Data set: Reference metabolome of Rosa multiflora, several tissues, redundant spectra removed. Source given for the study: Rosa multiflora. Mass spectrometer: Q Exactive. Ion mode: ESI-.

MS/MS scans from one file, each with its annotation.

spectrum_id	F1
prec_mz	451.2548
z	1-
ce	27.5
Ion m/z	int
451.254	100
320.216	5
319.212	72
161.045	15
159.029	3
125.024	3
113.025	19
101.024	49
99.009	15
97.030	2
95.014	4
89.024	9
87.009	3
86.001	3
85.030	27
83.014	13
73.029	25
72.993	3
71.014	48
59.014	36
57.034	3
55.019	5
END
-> Assigned ions: 319.212 C16H31O6-, 101.024 C4H5O3-, 71.014 C3H3O2-, 59.014 C2H3O2-. The ion is C21H39O10-. Likely class: Fatty Acyls. Estimated probability 1.00.

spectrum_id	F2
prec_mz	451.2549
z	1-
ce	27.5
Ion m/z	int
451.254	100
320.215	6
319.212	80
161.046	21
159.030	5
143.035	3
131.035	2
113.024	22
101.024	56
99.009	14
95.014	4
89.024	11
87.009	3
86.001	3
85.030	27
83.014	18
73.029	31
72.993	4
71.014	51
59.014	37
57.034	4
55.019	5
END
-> The ion is C21H39O10-. Likely class: Fatty Acyls. Estimated probability 1.00.

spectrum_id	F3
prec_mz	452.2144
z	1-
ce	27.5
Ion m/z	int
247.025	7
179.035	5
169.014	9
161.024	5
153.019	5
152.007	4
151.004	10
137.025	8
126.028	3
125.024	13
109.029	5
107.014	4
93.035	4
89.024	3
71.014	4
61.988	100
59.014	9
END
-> Level 4: C19H34NO11-.

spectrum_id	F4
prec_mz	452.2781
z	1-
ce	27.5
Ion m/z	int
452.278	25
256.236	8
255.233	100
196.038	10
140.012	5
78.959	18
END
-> Peaks explained: 255.233 C16H31O2-, 196.038 C5H11NO5P-, 140.012 C2H7NO4P-, 78.959 O3P-. [M-H]- of LPE 16:0, C21H44NO7P (rule-based lipid annotation). Branching and the place of the chain on the backbone are not determined.

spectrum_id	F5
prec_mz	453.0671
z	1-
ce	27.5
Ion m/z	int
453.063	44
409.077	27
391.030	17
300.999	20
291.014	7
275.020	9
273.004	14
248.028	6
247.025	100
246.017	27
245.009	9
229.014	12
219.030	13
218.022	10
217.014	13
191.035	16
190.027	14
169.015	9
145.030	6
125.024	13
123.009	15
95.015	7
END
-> Ion C19H17O13-, likely [M-H]- of C19H18O13; structure open. Estimated probability 0.93.

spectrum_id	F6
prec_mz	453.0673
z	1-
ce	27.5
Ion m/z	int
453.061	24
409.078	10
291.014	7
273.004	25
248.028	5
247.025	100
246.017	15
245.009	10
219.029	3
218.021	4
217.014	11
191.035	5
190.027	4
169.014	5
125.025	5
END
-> Ion C19H17O13-, likely [M-H]- of C19H18O13; structure open. Estimated probability 0.97.

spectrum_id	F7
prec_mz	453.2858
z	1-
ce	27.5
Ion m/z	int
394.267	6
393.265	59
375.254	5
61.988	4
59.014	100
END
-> The ion is C25H41O7-. Likely class: Steroids and steroid derivatives. Estimated probability 0.95.

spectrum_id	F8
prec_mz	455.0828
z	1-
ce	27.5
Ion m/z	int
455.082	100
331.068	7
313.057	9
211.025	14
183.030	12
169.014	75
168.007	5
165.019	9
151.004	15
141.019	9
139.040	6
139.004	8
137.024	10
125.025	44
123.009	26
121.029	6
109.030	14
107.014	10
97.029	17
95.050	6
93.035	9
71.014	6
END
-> Ion C19H19O13-, likely [M-H]- of C19H20O13; structure open. Estimated probability 0.95.
